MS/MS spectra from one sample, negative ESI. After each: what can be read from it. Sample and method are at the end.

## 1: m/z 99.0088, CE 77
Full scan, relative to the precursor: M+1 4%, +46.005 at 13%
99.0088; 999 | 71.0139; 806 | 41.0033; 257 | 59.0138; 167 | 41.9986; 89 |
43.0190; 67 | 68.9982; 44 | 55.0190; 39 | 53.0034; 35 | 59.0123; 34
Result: The ion is C4H3O3-. Confidence 1.00. Retention time: 2.9 min.
Assigned peaks: 99.0088 C4H3O3- precursor; 71.0139 C3H3O2- (loss of CO); 68.9982 C3HO2- (loss of CH2O); 55.0190 C3H3O- (loss of CO2); 53.0034 C3HO- (loss of CH2O2); 43.0190 C2H3O- (loss of C2O2); 41.0033 C2HO- (loss of C2H2O2)

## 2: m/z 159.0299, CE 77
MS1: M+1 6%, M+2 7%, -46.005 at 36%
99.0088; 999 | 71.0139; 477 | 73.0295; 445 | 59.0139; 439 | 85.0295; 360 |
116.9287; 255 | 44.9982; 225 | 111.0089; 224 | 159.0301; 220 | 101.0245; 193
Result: The ion is C6H7O5-. Confidence 1.00. Retention time: 2.9 min.
Assigned peaks: 159.0301 C6H7O5- precursor; 111.0089 C5H3O3- (loss of CH4O2); 101.0245 C4H5O3- (loss of C2H2O2); 99.0088 C4H3O3- (loss of C2H4O2); 85.0295 C4H5O2- (loss of C2H2O3); 73.0295 C3H5O2- (loss of C3H2O3); 71.0139 C3H3O2- (loss of C3H4O3); 59.0139 C2H3O2-; 44.9982 CHO2-

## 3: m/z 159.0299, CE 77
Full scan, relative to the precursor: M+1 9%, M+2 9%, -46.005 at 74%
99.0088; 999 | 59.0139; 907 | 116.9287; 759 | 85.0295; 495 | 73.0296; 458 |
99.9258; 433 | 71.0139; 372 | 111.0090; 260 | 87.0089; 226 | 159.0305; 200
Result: The ion is C6H7O5-. Confidence 1.00. Retention time: 2.7 min.
Assigned peaks: 159.0305 C6H7O5- precursor; 111.0090 C5H3O3- (loss of CH4O2); 99.0088 C4H3O3- (loss of C2H4O2); 87.0089 C3H3O3- (loss of C3H4O2); 85.0295 C4H5O2- (loss of C2H2O3); 73.0296 C3H5O2- (loss of C3H2O3); 71.0139 C3H3O2- (loss of C3H4O3); 59.0139 C2H3O2-

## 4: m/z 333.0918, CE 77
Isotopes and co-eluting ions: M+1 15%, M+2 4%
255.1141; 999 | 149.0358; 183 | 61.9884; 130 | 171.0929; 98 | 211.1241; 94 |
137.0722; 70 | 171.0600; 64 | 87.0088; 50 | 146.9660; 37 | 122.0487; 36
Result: The ion is C16H17N2O4S-. Confidence 0.99. Retention time: 2.8 min.
Assigned peaks: 255.1141 C15H15N2O2- (loss of CH2O2S); 211.1241 C14H15N2-; 171.0929 C11H11N2-; 171.0600 C7H11N2OS-; 149.0358 C7H5N2O2-; 137.0722 C7H9N2O-; 87.0088 C3H3O3-

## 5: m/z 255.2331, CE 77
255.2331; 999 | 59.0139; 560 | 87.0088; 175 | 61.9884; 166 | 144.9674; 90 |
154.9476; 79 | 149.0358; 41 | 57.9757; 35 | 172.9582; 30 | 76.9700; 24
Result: The ion is C16H31O2-. Confidence 0.93. Retention time: 2.8 min.
Assigned peaks: 255.2331 C16H31O2- precursor; 59.0139 C2H3O2-

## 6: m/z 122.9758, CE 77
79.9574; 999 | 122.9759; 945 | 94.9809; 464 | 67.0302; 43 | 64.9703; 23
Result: Likely formula C2H4O4S ([M-H]-, ion C2H3O4S-). Confidence 0.99. Retention time: 2.9 min.
Ranked candidates for C2H4O4S [M-H]-: Sulfoacetaldehyde, O=CCS(=O)(=O)O, p=0.48; oxirane-2-sulfonic acid, O=S(=O)(O)C1CO1, p=0.04; none of these, p=0.48
Assigned peaks: 122.9759 C2H3O4S- precursor; 94.9809 CH3O3S- (loss of CO)

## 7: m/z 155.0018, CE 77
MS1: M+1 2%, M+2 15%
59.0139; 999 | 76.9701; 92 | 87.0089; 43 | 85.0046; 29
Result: Ion C3H7O5S-; neutral C3H8O5S, RDBE 0; structure open. Retention time: 3.0 min.
Assigned peaks: 87.0089 C3H3O3- (loss of H4O2S); 76.9701 CHO2S- (loss of C2H6O3); 59.0139 C2H3O2- (loss of CH4O3S)

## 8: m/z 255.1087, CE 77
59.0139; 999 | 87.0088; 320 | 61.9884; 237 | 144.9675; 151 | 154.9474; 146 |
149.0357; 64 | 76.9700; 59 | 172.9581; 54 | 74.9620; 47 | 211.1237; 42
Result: The ion is C9H19O8-. Another ion of the same compound would help confirm this. Confidence 0.92. Retention time: 2.8 min.
Assigned peaks: 87.0088 C3H3O3-; 59.0139 C2H3O2-

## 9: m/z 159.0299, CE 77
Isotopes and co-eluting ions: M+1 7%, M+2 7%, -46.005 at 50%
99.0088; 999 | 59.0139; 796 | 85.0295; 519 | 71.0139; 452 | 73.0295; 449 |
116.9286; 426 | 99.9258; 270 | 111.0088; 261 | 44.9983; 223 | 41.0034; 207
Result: The ion is C6H7O5-. Confidence 1.00. Retention time: 2.8 min.
Assigned peaks: 111.0088 C5H3O3- (loss of CH4O2); 99.0088 C4H3O3- (loss of C2H4O2); 85.0295 C4H5O2- (loss of C2H2O3); 73.0295 C3H5O2- (loss of C3H2O3); 71.0139 C3H3O2- (loss of C3H4O3); 59.0139 C2H3O2-; 44.9983 CHO2-; 41.0034 C2HO-

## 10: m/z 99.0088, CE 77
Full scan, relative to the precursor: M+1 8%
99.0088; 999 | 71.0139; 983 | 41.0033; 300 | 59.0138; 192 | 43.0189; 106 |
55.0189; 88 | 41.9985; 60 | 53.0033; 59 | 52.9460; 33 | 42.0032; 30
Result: The ion is C4H3O3-. Confidence 1.00. Retention time: 2.9 min.
Assigned peaks: 99.0088 C4H3O3- precursor; 71.0139 C3H3O2- (loss of CO); 55.0189 C3H3O- (loss of CO2); 53.0033 C3HO- (loss of CH2O2); 43.0189 C2H3O- (loss of C2O2); 41.0033 C2HO- (loss of C2H2O2)

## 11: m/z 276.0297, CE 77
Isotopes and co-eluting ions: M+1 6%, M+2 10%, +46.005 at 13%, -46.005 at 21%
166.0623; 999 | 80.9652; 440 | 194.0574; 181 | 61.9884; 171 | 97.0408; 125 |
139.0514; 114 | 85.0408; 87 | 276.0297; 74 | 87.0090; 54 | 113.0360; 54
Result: The ion is C8H10N3O6S-. Confidence 0.97. Retention time: 2.8 min.
Assigned peaks: 276.0297 C8H10N3O6S- precursor; 194.0574 C8H8N3O3- (loss of H2O3S); 166.0623 C7H8N3O2-; 139.0514 C6H7N2O2-; 113.0360 C4H5N2O2-; 97.0408 C4H5N2O-; 87.0090 C3H3O3-; 85.0408 C3H5N2O-; 80.9652 HO3S-

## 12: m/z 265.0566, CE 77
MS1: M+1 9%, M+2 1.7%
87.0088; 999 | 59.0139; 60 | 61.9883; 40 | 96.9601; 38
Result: Best ion formula, uncertain: C9H13O9-. Confidence 0.79. Retention time: 2.9 min.
Ranked candidates for C9H14O9 [M-H]-: CC(=O)C(=O)OC1(O)OC(CO)C(O)C(O)C1O, p=0.27; none of these, p=0.73
Assigned peaks: 87.0088 C3H3O3-; 59.0139 C2H3O2-

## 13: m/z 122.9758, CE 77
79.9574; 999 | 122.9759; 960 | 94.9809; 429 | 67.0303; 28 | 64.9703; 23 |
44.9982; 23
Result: Likely formula C2H4O4S ([M-H]-, ion C2H3O4S-). Likely class: Organic sulfonic acids and derivatives. Confidence 1.00. Retention time: 2.7 min.
Ranked candidates for C2H4O4S [M-H]-: Sulfoacetaldehyde, O=CCS(=O)(=O)O, p=0.48; oxirane-2-sulfonic acid, O=S(=O)(O)C1CO1, p=0.04; none of these, p=0.48
Assigned peaks: 122.9759 C2H3O4S- precursor; 94.9809 CH3O3S- (loss of CO)

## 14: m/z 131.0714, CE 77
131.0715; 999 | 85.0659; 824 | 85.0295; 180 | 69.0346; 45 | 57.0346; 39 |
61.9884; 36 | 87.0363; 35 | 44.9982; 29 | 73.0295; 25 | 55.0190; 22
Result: The ion is C6H11O3-. Confidence 1.00. Retention time: 2.7 min.
Assigned peaks: 131.0715 C6H11O3- precursor; 85.0659 C5H9O- (loss of CH2O2); 85.0295 C4H5O2- (loss of C2H6O); 69.0346 C4H5O- (loss of C2H6O2); 57.0346 C3H5O- (loss of C3H6O2)

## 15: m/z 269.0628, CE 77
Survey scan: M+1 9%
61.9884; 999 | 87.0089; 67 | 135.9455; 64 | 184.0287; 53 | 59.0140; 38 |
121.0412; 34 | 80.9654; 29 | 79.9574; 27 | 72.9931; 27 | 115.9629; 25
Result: Level 4: C7H13N2O9-. Retention time: 2.8 min.
Assigned peaks: 87.0089 C3H3O3-

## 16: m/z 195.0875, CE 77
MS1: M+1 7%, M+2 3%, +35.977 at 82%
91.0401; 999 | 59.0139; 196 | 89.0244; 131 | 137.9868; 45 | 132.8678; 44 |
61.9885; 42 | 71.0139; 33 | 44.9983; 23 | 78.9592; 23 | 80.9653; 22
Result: The ion is C7H15O6-. Confidence 1.00. Retention time: 2.9 min.
Ranked candidates for C7H16O6 [M-H]-: 3-(2,3-dihydroxypropoxymethoxy)propane-1,2-diol, OCC(O)COCOCC(O)CO, p=0.20; 2-(1,3-dihydroxypropan-2-yloxymethoxy)propane-1,3-diol, OCC(CO)OCOC(CO)CO, p=0.05; none of these, p=0.75
Assigned peaks: 91.0401 C3H7O3-; 89.0244 C3H5O3-; 59.0139 C2H3O2-

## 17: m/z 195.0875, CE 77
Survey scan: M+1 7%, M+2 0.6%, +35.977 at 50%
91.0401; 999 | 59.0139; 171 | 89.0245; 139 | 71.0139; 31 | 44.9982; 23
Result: The ion is C7H15O6-. Confidence 1.00. Retention time: 2.9 min.
Ranked candidates for C7H16O6 [M-H]-: 3-(2,3-dihydroxypropoxymethoxy)propane-1,2-diol, OCC(O)COCOCC(O)CO, p=0.20; 2-(1,3-dihydroxypropan-2-yloxymethoxy)propane-1,3-diol, OCC(CO)OCOC(CO)CO, p=0.05; none of these, p=0.75
Assigned peaks: 91.0401 C3H7O3-; 89.0245 C3H5O3-; 59.0139 C2H3O2-

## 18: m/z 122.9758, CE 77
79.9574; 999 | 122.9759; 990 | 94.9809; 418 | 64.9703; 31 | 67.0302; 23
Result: Likely formula C2H4O4S ([M-H]-, ion C2H3O4S-). Confidence 1.00. Retention time: 2.8 min.
Ranked candidates for C2H4O4S [M-H]-: Sulfoacetaldehyde, O=CCS(=O)(=O)O, p=0.48; oxirane-2-sulfonic acid, O=S(=O)(O)C1CO1, p=0.04; none of these, p=0.48
Assigned peaks: 122.9759 C2H3O4S- precursor; 94.9809 CH3O3S- (loss of CO)

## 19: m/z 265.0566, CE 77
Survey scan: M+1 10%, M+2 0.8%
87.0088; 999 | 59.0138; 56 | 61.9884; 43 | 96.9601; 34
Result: Best ion formula, uncertain: C9H13O9-. Confidence 0.79. Retention time: 2.8 min.
Ranked candidates for C9H14O9 [M-H]-: CC(=O)C(=O)OC1(O)OC(CO)C(O)C(O)C1O, p=0.27; none of these, p=0.73
Assigned peaks: 87.0088 C3H3O3-; 59.0138 C2H3O2-

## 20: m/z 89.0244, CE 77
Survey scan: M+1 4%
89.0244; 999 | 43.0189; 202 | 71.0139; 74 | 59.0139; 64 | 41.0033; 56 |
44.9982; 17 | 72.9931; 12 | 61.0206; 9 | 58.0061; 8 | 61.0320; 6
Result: The ion is C3H5O3-. Confidence 1.00. Retention time: 2.9 min.
Assigned peaks: 89.0244 C3H5O3- precursor; 72.9931 C2HO3- (loss of CH4); 71.0139 C3H3O2- (loss of H2O); 59.0139 C2H3O2- (loss of CH2O); 44.9982 CHO2- (loss of C2H4O); 43.0189 C2H3O- (loss of CH2O2); 41.0033 C2HO- (loss of CH4O2)

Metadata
Species: Mus musculus
Acquired on: Thermo orbitrap exploris 240
Preparation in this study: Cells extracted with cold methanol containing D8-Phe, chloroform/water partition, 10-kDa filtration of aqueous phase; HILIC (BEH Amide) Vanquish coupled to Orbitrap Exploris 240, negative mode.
Sample metadata: material: differentiated brown adipocytes; treatment: 13C-labelled BCAA (Leu, Ile, Val) tracer; genotype: MBC knockout; time: 2 h; Cell
Project: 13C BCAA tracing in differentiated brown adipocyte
